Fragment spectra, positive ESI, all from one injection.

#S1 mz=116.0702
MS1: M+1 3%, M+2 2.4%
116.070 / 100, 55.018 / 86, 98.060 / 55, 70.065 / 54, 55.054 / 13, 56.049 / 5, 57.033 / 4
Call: Ion formula C5H10NO2+; adduct and structure open. Confidence 1.00. Eluted at 3.7 min. CE 35.
Peaks:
116.070 C5H10NO2+ (precursor)
98.060 C5H8NO+ loss of H2O
70.065 C4H8N+ loss of CH2O2
57.033 C3H5O+ loss of C2H5NO
56.049 C3H6N+ loss of C2H4O2
55.054 C4H7+ loss of CH3NO2
55.018 C3H3O+ loss of C2H7NO

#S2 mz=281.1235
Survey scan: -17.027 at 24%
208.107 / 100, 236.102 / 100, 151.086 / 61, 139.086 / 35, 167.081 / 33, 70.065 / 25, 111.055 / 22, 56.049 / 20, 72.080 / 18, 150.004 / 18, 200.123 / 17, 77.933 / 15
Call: Ion C12H17N4O4+, likely [M+H]+ of C12H16N4O4; structure open. Class: Carboxylic acids and derivatives. Confidence 0.92. Eluted at 3.7 min. CE 35.
Candidates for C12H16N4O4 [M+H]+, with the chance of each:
0.12 O=C1CN(C2CCC2N2CC(=O)NC(=O)C2)CC(=O)N1
0.88 other
Peaks:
236.102 C11H14N3O3+ loss of CH3NO
208.107 C10H14N3O2+ loss of C2H3NO2
167.081 C8H11N2O2+ loss of C4H6N2O2
151.086 C8H11N2O+ loss of C4H6N2O3
139.086 C7H11N2O+ loss of C5H6N2O3
111.055 C5H7N2O+ loss of C7H10N2O3
72.080 C4H10N+
70.065 C4H8N+
56.049 C3H6N+

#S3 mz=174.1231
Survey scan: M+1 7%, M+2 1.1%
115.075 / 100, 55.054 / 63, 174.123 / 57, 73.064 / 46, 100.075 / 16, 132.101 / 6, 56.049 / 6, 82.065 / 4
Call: Ion C7H16N3O2+, likely [M+H]+ of C7H15N3O2; structure open. Confidence 0.99. Eluted at 3.7 min. CE 35.
Peaks:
174.123 C7H16N3O2+ (precursor)
132.101 C6H14NO2+ loss of CH2N2
115.075 C6H11O2+ loss of CH5N3
100.075 C5H10NO+ loss of C2H6N2O
82.065 C5H8N+ loss of C2H8N2O2
73.064 C4H9O+ loss of C3H7N3O
56.049 C3H6N+ loss of C4H10N2O2
55.054 C4H7+ loss of C3H9N3O2

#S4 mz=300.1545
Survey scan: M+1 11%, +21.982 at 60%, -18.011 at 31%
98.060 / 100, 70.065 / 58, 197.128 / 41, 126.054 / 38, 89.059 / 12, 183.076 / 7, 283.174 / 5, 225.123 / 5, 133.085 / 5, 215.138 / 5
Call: Ion C13H22N3O5+, likely [M+H]+ of C13H21N3O5; structure open. Class: Carboxylic acids and derivatives. Confidence 0.93. Eluted at 3.7 min. CE 35.
Candidates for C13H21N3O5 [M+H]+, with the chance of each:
0.14 CC(C)C(NC(=O)C1CCCN1C=O)C(=O)NCC(=O)O (in silico)
0.07 CC(C)C(NC(=O)CNC(=O)C1CCCN1C=O)C(=O)O (in silico)
0.79 other
Peaks:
225.123 C11H17N2O3+ loss of C2H5NO2
215.138 C10H19N2O3+ loss of C3H3NO2
197.128 C10H17N2O2+ loss of C3H5NO3
183.076 C8H11N2O3+ loss of C5H11NO2
133.085 C6H13O3+ loss of C7H9N3O2
126.054 C6H8NO2+ loss of C7H14N2O3
98.060 C5H8NO+
89.059 C4H9O2+
70.065 C4H8N+

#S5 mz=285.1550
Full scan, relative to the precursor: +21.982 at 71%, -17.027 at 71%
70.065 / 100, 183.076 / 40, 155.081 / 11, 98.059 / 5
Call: Ion C12H21N4O4+, likely [M+H]+ of C12H20N4O4; structure open. Class: Carboxylic acids and derivatives. Confidence 0.94. Eluted at 3.7 min. CE 35.
Peaks:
183.076 C8H11N2O3+ loss of C4H10N2O
155.081 C7H11N2O2+ loss of C5H10N2O2
98.059 C5H8NO+ loss of C7H13N3O3
70.065 C4H8N+

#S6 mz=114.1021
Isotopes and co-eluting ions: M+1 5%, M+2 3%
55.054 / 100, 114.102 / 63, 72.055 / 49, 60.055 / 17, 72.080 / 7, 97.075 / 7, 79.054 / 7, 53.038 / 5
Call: Ion C5H12N3+, likely [M+H]+ of C5H11N3; structure open. Class: Organonitrogen compounds. Confidence 0.99. Eluted at 3.7 min. CE 35.
Candidates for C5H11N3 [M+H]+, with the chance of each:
0.34 2-but-3-enylguanidine, C=CCCN=C(N)N
0.05 2-(cyclopropylmethyl)guanidine, NC(N)=NCC1CC1
0.61 other
Peaks:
114.102 C5H12N3+ (precursor)
97.075 C5H9N2+ loss of NH3
72.080 C4H10N+ loss of CH2N2
55.054 C4H7+ loss of CH5N3
53.038 C4H5+ loss of CH7N3

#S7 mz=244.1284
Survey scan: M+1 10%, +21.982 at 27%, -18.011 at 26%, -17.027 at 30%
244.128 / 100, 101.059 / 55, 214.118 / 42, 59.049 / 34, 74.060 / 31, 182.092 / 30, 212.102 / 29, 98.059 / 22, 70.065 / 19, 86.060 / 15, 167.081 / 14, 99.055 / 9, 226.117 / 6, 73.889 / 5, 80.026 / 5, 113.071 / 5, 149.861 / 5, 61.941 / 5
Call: Ion C10H18N3O4+, likely [M+H]+ of C10H17N3O4; structure open. Confidence 0.75. Eluted at 3.7 min. CE 35.
Peaks:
244.128 C10H18N3O4+ (precursor)
226.117 C10H16N3O3+ loss of H2O
214.118 C9H16N3O3+ loss of CH2O
212.102 C9H14N3O3+ loss of CH4O
182.092 C8H12N3O2+ loss of C2H6O2
167.081 C8H11N2O2+ loss of C2H7NO2
113.071 C5H9N2O+ loss of C5H9NO3
101.059 C5H9O2+ loss of C5H9N3O2
99.055 C4H7N2O+ loss of C6H11NO3
98.059 C5H8NO+ loss of C5H10N2O3
86.060 C4H8NO+ loss of C6H10N2O3
74.060 C3H8NO+ loss of C7H10N2O3
70.065 C4H8N+ loss of C6H10N2O4
59.049 C3H7O+ loss of C7H11N3O3

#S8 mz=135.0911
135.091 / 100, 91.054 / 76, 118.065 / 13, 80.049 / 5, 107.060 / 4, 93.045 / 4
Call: Ion C8H11N2+, likely [M+H]+ of C8H10N2; structure open. Class: Benzene and substituted derivatives. Confidence 0.97. Eluted at 3.8 min. CE 35.
Candidates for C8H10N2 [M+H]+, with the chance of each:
0.46 Benzeneethanimidamide, N=C(N)Cc1ccccc1
0.54 other
Peaks:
135.091 C8H11N2+ (precursor)
118.065 C8H8N+ loss of NH3
107.060 C6H7N2+ loss of C2H4
93.045 C5H5N2+ loss of C3H6
91.054 C7H7+ loss of CH4N2
80.049 C5H6N+ loss of C3H5N

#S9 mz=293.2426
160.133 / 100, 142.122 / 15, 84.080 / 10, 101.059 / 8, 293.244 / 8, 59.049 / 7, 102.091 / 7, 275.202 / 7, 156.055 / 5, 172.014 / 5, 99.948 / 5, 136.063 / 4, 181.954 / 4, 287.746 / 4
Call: C14H32N2O4, seen as [M+H]+. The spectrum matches Edetol, CC(O)CN(CCN(CC(C)O)CC(C)O)CC(C)O (MSI level 2). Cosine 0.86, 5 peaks. Eluted at 3.8 min. CE 35.
Peaks:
293.244 C14H33N2O4+ (precursor)
160.133 C8H18NO2+ from *CCN(CC(C)O)CC(C)O
142.122 C8H16NO+ loss of C6H17NO3
102.091 C5H12NO+ loss of C9H21NO3
84.080 C5H10N+
59.049 C3H7O+

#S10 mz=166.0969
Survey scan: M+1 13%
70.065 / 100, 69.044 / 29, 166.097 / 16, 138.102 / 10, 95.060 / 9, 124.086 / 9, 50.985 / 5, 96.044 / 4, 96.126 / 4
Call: Ion formula C8H12N3O+; adduct and structure open. Confidence 0.99. Eluted at 3.9 min. CE 35.
Peaks:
166.097 C8H12N3O+ (precursor)
138.102 C7H12N3+ loss of CO
124.086 C6H10N3+ loss of C2H2O
96.044 C5H6NO+ loss of C3H6N2
95.060 C5H7N2+ loss of C3H5NO
70.065 C4H8N+ loss of C4H4N2O
69.044 C3H5N2+ loss of C5H7NO

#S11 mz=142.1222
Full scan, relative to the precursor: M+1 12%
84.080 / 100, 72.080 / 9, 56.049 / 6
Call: Ion formula C8H16NO+; adduct and structure open. May be an in-source fragment. Confidence 1.00. Eluted at 3.9 min. CE 35.
Peaks:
84.080 C5H10N+ loss of C3H6O
72.080 C4H10N+ loss of C4H6O
56.049 C3H6N+ loss of C5H10O

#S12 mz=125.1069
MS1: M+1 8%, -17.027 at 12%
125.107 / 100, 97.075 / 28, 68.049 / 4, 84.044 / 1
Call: Ion formula C7H13N2+; adduct and structure open. Confidence 1.00. Eluted at 3.9 min. CE 35.
Peaks:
125.107 C7H13N2+ (precursor)
97.075 C5H9N2+ loss of C2H4
68.049 C4H6N+ loss of C3H7N

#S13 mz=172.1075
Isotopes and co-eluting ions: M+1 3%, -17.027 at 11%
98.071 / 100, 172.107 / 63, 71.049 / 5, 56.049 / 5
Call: Ion C7H14N3O2+, likely [M+H]+ of C7H13N3O2; structure open. Confidence 0.97. Eluted at 3.9 min. CE 35.
Peaks:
172.107 C7H14N3O2+ (precursor)
98.071 C4H8N3+ loss of C3H6O2
71.049 C4H7O+ loss of C3H7N3O
56.049 C3H6N+ loss of C4H8N2O2

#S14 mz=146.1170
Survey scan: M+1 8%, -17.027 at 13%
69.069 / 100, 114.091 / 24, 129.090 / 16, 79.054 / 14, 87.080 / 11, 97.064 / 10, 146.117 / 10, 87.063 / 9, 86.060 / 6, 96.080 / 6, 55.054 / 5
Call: Ion formula C7H16NO2+; adduct and structure open. Confidence 1.00. Eluted at 3.9 min. CE 35.
Peaks:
146.117 C7H16NO2+ (precursor)
129.090 C7H13O2+ loss of NH3
114.091 C6H12NO+ loss of CH4O
97.064 C6H9O+ loss of CH7NO
96.080 C6H10N+ loss of CH6O2
87.080 C5H11O+ loss of C2H5NO
86.060 C4H8NO+ loss of C3H8O
79.054 C6H7+ loss of CH9NO2
69.069 C5H9+ loss of C2H7NO2
55.054 C4H7+ loss of C3H9NO2

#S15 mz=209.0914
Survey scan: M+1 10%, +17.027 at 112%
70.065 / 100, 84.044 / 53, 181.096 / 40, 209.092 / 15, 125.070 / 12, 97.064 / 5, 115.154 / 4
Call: Ion formula C10H13N2O3+; adduct and structure open. Class: Carboxylic acids and derivatives. Confidence 1.00. Eluted at 3.9 min. CE 35.
Peaks:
209.092 C10H13N2O3+ (precursor)
181.096 C9H13N2O2+ loss of CO
125.070 C6H9N2O+ loss of C4H4O2
97.064 C6H9O+ loss of C4H4N2O2
84.044 C4H6NO+ loss of C6H7NO2
70.065 C4H8N+ loss of C6H5NO3

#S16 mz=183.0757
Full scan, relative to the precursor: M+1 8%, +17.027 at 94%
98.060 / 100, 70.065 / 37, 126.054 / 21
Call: Ion formula C8H11N2O3+; adduct and structure open. Confidence 0.98. Eluted at 3.9 min. CE 35.
Peaks:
126.054 C6H8NO2+ loss of C2H3NO
98.060 C5H8NO+ loss of C3H3NO2
70.065 C4H8N+ loss of C4H3NO3

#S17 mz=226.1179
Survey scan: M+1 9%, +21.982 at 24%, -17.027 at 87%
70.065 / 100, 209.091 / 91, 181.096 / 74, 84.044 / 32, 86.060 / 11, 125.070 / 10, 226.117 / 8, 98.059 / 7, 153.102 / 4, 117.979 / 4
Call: Ion formula C10H16N3O3+; adduct and structure open. Confidence 1.00. Eluted at 3.9 min. CE 35.
Peaks:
226.117 C10H16N3O3+ (precursor)
209.091 C10H13N2O3+ loss of NH3
181.096 C9H13N2O2+ loss of CH3NO
153.102 C8H13N2O+ loss of C2H3NO2
125.070 C6H9N2O+ loss of C4H7NO2
98.059 C5H8NO+ loss of C5H8N2O2
86.060 C4H8NO+ loss of C6H8N2O2
84.044 C4H6NO+ loss of C6H10N2O2
70.065 C4H8N+ loss of C6H8N2O3

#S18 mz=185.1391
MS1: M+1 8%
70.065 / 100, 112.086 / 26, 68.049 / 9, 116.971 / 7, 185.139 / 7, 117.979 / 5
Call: Ion formula C8H17N4O+; adduct and structure open. Confidence 0.97. Eluted at 4.0 min. CE 35.
Peaks:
185.139 C8H17N4O+ (precursor)
112.086 C5H10N3+ loss of C3H7NO
70.065 C4H8N+ loss of C4H9N3O
68.049 C4H6N+ loss of C4H11N3O

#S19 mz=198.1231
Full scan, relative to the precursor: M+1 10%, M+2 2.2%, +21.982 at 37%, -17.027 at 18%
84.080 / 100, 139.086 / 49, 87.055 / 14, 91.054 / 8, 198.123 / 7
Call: Ion formula C9H16N3O2+; adduct and structure open. Confidence 0.99. Eluted at 4.0 min. CE 35.
Candidates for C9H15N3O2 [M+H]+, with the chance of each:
0.10 3-amino-4-(3,6-dihydro-2H-pyridin-1-yl)-4-oxobutanamide, NC(=O)CC(N)C(=O)N1CC=CCC1
0.90 other
Peaks:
198.123 C9H16N3O2+ (precursor)
139.086 C7H11N2O+ loss of C2H5NO
91.054 C7H7+ loss of C2H9N3O2
87.055 C3H7N2O+ loss of C6H9NO
84.080 C5H10N+ loss of C4H6N2O2

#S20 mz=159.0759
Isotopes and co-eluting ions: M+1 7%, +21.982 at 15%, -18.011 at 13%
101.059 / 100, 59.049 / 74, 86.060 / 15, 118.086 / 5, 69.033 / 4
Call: Ion C6H11N2O3+, likely [M+H]+ of C6H10N2O3; structure open. Confidence 0.72. Eluted at 4.0 min. CE 35.
Peaks:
101.059 C5H9O2+ loss of CH2N2O
86.060 C4H8NO+ loss of C2H3NO2
69.033 C4H5O+ loss of C2H6N2O2
59.049 C3H7O+ loss of C3H4N2O2

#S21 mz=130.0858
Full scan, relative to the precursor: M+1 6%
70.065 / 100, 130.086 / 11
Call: Ion formula C6H12NO2+; adduct and structure open. Confidence 0.99. Eluted at 4.1 min. CE 35.
Candidates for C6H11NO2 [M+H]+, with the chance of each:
0.15 O=C(O)CC1CCCN1
0.05 Methyl D-prolinate, COC(=O)C1CCCN1
0.80 other
Peaks:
130.086 C6H12NO2+ (precursor)
70.065 C4H8N+ loss of C2H4O2

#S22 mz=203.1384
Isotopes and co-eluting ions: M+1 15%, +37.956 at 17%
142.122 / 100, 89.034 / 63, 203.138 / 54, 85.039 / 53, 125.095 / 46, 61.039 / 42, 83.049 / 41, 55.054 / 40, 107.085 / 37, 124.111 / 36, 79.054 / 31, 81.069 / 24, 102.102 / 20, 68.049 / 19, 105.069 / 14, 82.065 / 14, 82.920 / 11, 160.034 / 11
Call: Ion C9H19N2O3+, likely [M+H]+ of C9H18N2O3; structure open. Confidence 0.89. Eluted at 4.1 min. CE 35.
Peaks:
203.138 C9H19N2O3+ (precursor)
142.122 C8H16NO+ loss of CH3NO2
125.095 C8H13O+ loss of CH6N2O2
124.111 C8H14N+ loss of CH5NO3
107.085 C8H11+ loss of CH8N2O3
105.069 C8H9+ loss of CH10N2O3
89.034 C2H5N2O2+ loss of C7H14O
85.039 C3H5N2O+ loss of C6H14O2
83.049 C5H7O+ loss of C4H12N2O2
82.065 C5H8N+ loss of C4H11NO3
81.069 C6H9+ loss of C3H10N2O3
79.054 C6H7+ loss of C3H12N2O3
68.049 C4H6N+ loss of C5H13NO3
55.054 C4H7+ loss of C5H12N2O3

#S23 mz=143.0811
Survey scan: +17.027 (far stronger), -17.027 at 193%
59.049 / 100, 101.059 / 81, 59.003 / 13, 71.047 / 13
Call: Ion C6H11N2O2+, likely [M+H]+ of C6H10N2O2; structure open. Confidence 0.90. Eluted at 4.1 min. CE 35.
Peaks:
101.059 C5H9O2+ loss of CH2N2
59.049 C3H7O+ loss of C3H4N2O

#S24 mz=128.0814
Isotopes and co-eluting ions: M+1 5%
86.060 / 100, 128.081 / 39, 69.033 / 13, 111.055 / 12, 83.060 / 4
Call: Ion formula C5H10N3O+; adduct and structure open. Confidence 1.00. Eluted at 4.1 min. CE 35.
Candidates, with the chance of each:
0.07 4-guanidinobutanoic acid, NC(N)=NCCCC(=O)O as [M+H-H2O]+
0.04 NC1=NCCCC(=O)N1 as [M+H]+ (in silico)
0.89 other
Peaks:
128.081 C5H10N3O+ (precursor)
111.055 C5H7N2O+ loss of NH3
86.060 C4H8NO+ loss of CH2N2
83.060 C4H7N2+ loss of CH3NO
69.033 C4H5O+ loss of CH5N3

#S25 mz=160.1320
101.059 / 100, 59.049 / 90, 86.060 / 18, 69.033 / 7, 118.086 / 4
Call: Ion formula C8H18NO2+; adduct and structure open. Confidence 1.00. Eluted at 4.1 min. CE 35.
Peaks:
118.086 C5H12NO2+ loss of C3H6
101.059 C5H9O2+ loss of C3H9N
86.060 C4H8NO+ loss of C4H10O
69.033 C4H5O+ loss of C4H13NO
59.049 C3H7O+ loss of C5H11NO

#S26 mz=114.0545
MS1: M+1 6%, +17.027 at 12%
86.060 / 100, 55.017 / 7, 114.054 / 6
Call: Ion formula C5H8NO2+; adduct and structure open. Confidence 1.00. Eluted at 4.1 min. CE 35.
Candidates, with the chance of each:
0.22 5-aminolevulinic acid, NCC(=O)CCC(=O)O as [M+H-H2O]+
0.08 N=C1CCCC(=O)O1 as [M+H]+ (in silico)
0.07 Glutarimide, O=C1CCCC(=O)N1 as [M+H]+
0.63 other
Peaks:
114.054 C5H8NO2+ (precursor)
86.060 C4H8NO+ loss of CO
55.017 C3H3O+ loss of C2H5NO

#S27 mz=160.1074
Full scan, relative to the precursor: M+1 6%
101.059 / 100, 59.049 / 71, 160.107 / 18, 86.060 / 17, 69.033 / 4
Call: Ion C6H14N3O2+, likely [M+H]+ of C6H13N3O2; structure open. Confidence 1.00. Eluted at 4.1 min. CE 35.
Candidates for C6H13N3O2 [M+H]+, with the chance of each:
0.49 Guanidinobutyric acid methyl ester, COC(=O)CCCNC(=N)N
0.51 other
Peaks:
160.107 C6H14N3O2+ (precursor)
101.059 C5H9O2+ loss of CH5N3
86.060 C4H8NO+ loss of C2H6N2O
69.033 C4H5O+ loss of C2H9N3O
59.049 C3H7O+ loss of C3H7N3O

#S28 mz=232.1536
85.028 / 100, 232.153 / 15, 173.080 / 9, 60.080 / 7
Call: acylcarnitine; CAR 4:0; C11H21NO4; [M+H]+. The spectrum gives chain length, not branching or attachment site. Eluted at 4.1 min. CE 35.
Peaks:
232.153 C11H22NO4+ (precursor)
173.080 C8H13O4+ loss of C3H9N
85.028 C4H5O2+ loss of C7H17NO2
60.080 C3H10N+ loss of C8H12O4

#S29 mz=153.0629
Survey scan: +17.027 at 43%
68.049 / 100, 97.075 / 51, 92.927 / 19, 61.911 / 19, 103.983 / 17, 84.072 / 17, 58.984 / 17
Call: Ion formula C5H10N2NaO2+; adduct and structure open. This ion alone may not settle the call. Confidence 0.97. Eluted at 4.1 min. CE 35.
Peaks:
68.049 C4H6N+ loss of CH4NNaO2

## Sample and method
Organism or sample type: Homo sapiens
Mass spectrometer: Obitrap ID-X Tribrid
Sample: clinical group: deceased body donor; method: HILIC, positive ESI, metabolomics; time: 790 days post-mortem; material: tibial bone; decomposition stage: Skeletonised
Dataset: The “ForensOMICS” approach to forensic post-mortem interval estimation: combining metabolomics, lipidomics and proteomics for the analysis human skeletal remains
